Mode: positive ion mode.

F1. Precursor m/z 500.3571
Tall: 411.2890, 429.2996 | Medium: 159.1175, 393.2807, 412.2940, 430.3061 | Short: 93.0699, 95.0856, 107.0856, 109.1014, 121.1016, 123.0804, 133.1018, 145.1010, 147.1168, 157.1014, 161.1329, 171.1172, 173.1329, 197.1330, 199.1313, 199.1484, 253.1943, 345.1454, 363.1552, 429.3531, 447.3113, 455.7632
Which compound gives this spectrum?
Fragments: 429.2996 C27H41O4+, 411.2890 C27H39O3+, 159.1175 C12H15+. Ion C27H50NO7+, likely [M+NH4]+ of C27H46O7; structure open. Observed at 4.0 min.

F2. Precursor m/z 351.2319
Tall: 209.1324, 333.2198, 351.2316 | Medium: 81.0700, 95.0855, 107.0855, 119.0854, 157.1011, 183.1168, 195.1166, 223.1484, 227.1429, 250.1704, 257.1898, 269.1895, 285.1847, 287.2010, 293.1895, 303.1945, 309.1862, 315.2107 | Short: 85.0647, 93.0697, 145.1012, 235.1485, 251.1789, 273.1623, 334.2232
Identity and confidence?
Main product ions: 333.2198 C24H29O+, 227.1429 C16H19O+, 223.1484 C17H19+, 209.1324 C16H17+. Ion formula probably C24H31O2+. Observed at 4.0 min.

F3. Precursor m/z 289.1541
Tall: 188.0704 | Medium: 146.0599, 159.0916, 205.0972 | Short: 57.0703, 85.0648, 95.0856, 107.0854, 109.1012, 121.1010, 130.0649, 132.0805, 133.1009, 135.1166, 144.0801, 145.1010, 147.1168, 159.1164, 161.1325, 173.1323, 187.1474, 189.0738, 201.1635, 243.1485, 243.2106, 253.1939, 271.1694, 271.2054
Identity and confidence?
Characteristic ions: 159.0916 tryptophan immonium. Formula C16H20N2O3, ion [M+H]+. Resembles Trp-C5:0 (CCCCC(=O)NC(Cc1c[nH]c2ccccc12)C(=O)O) but not peak for peak; possibly an isomer. Observed at 4.0 min.

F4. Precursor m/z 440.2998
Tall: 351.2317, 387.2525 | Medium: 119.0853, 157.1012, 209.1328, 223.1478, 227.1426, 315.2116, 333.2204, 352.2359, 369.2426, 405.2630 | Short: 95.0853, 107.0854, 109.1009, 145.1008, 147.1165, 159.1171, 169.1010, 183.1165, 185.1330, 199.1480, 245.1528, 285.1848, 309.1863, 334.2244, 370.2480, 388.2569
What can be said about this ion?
Peaks explained: 387.2525 C24H35O4+, 351.2317 C24H31O2+. Ion C24H42NO6+, likely [M+NH4]+ of C24H38O6; structure open. Likely class: Steroids and steroid derivatives. Observed at 4.0 min.
Possible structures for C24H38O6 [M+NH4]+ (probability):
CC(CCC(=O)O)C1CCC2C3C(=O)C(O)C4CC(O)CCC4(C)C3CC(O)C12C: 0.15
CC(CCC(=O)O)C1CCC2C3C(O)CC4CC(O)CCC4(C)C3C(=O)C(O)C12C: 0.11
CC(CCC(=O)O)C1CCC2C3C(O)CC4CC(=O)C(O)CC4(C)C3CC(O)C12C: 0.05
other: 0.69

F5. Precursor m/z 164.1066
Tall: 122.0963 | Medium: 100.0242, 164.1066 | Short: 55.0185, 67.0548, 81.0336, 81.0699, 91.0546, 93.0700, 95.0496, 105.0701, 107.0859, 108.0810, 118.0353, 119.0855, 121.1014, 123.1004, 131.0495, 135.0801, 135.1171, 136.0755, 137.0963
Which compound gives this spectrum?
Fragment formulas: 122.0963 C8H12N+, 119.0855 C9H11+, 107.0859 C8H11+, 93.0700 C7H9+, 55.0185 C3H3O+. Composition C10H14NO+; not identified further. Observed at 4.1 min.

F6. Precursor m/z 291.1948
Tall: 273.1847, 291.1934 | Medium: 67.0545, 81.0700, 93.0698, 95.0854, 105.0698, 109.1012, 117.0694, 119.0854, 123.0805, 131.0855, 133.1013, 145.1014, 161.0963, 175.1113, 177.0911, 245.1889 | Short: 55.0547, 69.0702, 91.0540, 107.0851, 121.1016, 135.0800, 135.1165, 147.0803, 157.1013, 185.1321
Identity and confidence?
Not annotated. Observed at 4.1 min.

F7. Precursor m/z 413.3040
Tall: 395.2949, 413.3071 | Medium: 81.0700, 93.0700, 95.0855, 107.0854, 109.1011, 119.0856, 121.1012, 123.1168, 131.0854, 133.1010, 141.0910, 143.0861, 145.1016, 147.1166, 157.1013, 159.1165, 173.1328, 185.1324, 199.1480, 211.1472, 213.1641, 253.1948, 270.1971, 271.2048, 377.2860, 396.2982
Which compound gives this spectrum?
Fragments: 395.2949 C27H39O2+, 253.1948 C19H25+, 211.1472 C16H19+, 159.1165 C12H15+, 145.1016 C11H13+, 95.0855 C7H11+. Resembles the [M+H-2H2O]+ spectrum of trihydroxycholestanoic acid (CC(CCCC(C)C1CCC2C3C(O)CC4CC(O)CCC4(C)C3CC(O)C12C)C(=O)O, m/z 415.3207); the precursor differs by -H2. Ion formula C27H41O3+. The formula is firmer than the structure. Observed at 4.1 min.

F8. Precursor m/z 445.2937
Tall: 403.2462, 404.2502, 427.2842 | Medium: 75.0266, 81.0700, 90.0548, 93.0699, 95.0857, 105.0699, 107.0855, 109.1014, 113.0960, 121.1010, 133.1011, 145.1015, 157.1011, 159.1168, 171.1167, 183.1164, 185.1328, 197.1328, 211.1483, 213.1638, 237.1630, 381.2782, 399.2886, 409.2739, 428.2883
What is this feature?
Fragment formulas: 427.2842 C27H39O4+, 409.2739 C27H37O3+, 403.2462 C24H35O5+, 399.2886 C26H39O3+, 381.2782 C26H37O2+, 185.1328 C14H17+. Composition C27H41O5+; not identified further. Observed at 4.2 min.

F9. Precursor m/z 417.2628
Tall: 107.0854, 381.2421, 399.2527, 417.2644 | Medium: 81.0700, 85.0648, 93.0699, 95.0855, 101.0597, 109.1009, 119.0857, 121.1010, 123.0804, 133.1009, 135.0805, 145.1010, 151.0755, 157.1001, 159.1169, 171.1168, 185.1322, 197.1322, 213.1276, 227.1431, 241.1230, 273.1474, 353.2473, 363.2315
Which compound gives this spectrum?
Peaks explained: 399.2527 C25H35O4+, 381.2421 C25H33O3+, 107.0854 C8H11+. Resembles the [M+H-H2O]+ spectrum of Gitoxigenin (CC12CCC(O)CC1CCC1C2CCC2(C)C(C3=CC(=O)OC3)C(O)CC12O, m/z 373.2373); the precursor differs by +C2H4O. Ion formula C25H37O5+. Treat the relationship as a lead only. Observed at 4.2 min.

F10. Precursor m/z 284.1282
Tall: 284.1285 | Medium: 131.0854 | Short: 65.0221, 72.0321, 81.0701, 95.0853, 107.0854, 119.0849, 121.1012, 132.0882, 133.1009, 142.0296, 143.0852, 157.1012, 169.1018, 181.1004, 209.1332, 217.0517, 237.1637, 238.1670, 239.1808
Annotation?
Ion C12H23NNaO3S+, likely [M+Na]+ of C12H23NO3S; structure open. Likely class: Fatty Acyls. Another ion of the same compound would help confirm this. Observed at 4.2 min.

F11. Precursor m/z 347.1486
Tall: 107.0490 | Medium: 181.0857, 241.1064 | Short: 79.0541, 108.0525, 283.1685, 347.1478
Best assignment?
Composition C19H23O6+; not identified further. Observed at 4.2 min.

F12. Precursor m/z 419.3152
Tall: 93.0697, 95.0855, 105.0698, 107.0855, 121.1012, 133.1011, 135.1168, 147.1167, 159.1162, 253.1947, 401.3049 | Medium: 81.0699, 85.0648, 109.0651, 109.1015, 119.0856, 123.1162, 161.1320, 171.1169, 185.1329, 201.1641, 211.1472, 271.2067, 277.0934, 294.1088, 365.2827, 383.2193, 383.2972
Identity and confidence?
Fragment formulas: 401.3049 C26H41O3+, 121.1012 C9H13+. Composition C26H43O4+; not identified further. Observed at 4.4 min.
Possible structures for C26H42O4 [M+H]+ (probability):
Maxacalcitol, C=C1C(=CC=C2CCCC3(C)C2CCC3C(C)OCCC(C)(C)O)CC(O)CC1O: 0.20
CC1CCC2(CC3C(O2)C(O)C2C4CCC5CC(O)CCC5(C)C4CCC32C)OC1: 0.03
other: 0.77

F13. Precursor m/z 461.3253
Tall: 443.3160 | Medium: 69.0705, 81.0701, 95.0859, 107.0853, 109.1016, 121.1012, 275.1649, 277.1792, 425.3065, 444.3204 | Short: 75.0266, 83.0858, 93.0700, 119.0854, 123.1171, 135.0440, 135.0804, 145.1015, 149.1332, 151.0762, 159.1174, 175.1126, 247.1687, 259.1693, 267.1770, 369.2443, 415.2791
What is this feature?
Composition C28H45O5+; not identified further. Observed at 4.4 min.

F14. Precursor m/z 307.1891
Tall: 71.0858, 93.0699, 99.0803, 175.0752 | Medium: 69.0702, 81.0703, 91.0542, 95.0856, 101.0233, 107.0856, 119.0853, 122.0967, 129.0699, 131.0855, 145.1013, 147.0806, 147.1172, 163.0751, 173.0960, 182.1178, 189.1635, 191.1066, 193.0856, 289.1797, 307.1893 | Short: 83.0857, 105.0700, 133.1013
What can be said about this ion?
Fragment formulas: 175.0752 C11H11O2+, 93.0699 C7H9+. Ion formula probably C18H27O4+. Observed at 4.4 min.

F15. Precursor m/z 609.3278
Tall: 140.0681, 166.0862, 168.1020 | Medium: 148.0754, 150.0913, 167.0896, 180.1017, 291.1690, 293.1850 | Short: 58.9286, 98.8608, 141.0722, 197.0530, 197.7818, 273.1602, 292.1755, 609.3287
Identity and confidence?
Fragments: 168.1020 C9H14NO2+, 166.0862 C9H12NO2+. Composition C33H45N4O7+; not identified further. Observed at 4.5 min.

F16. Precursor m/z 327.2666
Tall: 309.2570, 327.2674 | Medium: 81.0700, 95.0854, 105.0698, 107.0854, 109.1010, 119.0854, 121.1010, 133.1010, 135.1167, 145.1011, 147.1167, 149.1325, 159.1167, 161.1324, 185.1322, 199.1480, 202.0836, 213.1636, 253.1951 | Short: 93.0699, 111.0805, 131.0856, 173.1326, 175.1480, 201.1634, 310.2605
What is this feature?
Main product ions: 309.2570 C23H33+, 213.1636 C16H21+, 161.1324 C12H17+, 147.1167 C11H15+. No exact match. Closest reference: Lithocholic acid, CC(CCC(=O)O)C1CCC2C3CCC4CC(O)CCC4(C)C3CCC12C ([M+H-2H2O]+ 341.2839), shifted by -14.0157 (-CH2). That gives C23H35O+. The scaffold is a hypothesis. Observed at 4.5 min.

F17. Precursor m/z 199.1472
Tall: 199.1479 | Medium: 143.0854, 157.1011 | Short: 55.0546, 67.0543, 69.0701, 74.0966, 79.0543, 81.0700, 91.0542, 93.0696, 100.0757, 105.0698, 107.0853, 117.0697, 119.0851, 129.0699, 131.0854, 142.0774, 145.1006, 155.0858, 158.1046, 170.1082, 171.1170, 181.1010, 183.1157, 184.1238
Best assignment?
Main product ions: 157.1011 C12H13+, 143.0854 C11H11+. Composition C15H19+; not identified further. Observed at 4.5 min.

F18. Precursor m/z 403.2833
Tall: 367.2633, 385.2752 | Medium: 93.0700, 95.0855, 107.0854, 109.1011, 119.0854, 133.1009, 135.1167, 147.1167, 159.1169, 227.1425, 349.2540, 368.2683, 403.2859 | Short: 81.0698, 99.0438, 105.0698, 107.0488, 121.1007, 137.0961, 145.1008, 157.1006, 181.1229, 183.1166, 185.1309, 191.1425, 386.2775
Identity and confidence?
Fragments: 385.2752 C25H37O3+, 367.2633 C25H35O2+, 349.2540 C25H33O+, 159.1169 C12H15+, 107.0854 C8H11+, 95.0855 C7H11+. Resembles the [M+H]+ spectrum of 9-acetyl-17-hydroxy-10,14-dimethyl-20-oxahexacyclo[11.9.0.0<2,10>.0<4,9>.0<14, 19>.0<19,21>]docosane (CC(=O)C12CCCCC1CC1C3CC4OC45CC(O)CCC5(C)C3CCC12C, m/z 387.2894); the precursor differs by +O. So [M+H]+ of C25H38O4. The link is tentative. Observed at 4.6 min.

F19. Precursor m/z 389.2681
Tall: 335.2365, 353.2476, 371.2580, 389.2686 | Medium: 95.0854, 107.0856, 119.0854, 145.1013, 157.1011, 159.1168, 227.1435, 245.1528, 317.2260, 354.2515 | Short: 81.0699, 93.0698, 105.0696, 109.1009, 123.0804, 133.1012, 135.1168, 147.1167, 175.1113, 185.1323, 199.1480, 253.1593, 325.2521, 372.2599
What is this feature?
Assigned ions: 371.2580 C24H35O3+, 353.2476 C24H33O2+, 335.2365 C24H31O+, 159.1168 C12H15+. [M+H-2H2O]+ of 3alpha,6beta,7beta,12alpha-Tetrahydroxy-5beta-cholan-24-oic Acid (C24H40O6); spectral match. CC(CCC(=O)O)C1CCC2C3C(O)C(O)C4CC(O)CCC4(C)C3CC(O)C12C. Observed at 4.6 min.

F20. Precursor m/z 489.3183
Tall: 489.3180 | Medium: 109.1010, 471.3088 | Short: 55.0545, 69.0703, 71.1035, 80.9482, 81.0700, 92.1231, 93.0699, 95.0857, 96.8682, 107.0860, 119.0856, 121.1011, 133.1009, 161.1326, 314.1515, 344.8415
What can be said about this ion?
Main product ions: 471.3088 C27H44NaO5+, 109.1010 C8H13+. Ion C27H46NaO6+, likely [M+Na]+ of C27H46O6; structure open. Likely class: Steroids and steroid derivatives. Observed at 4.6 min.

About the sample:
Organism: Rattus norvegicus
Acquired on: Q Exactive
Preparation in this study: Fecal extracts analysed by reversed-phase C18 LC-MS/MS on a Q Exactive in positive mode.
Setting: chronic disruption of rhythms
Treatment: prebiotic diet
Material: feces
Project: ONR Primary - Rat - fecal
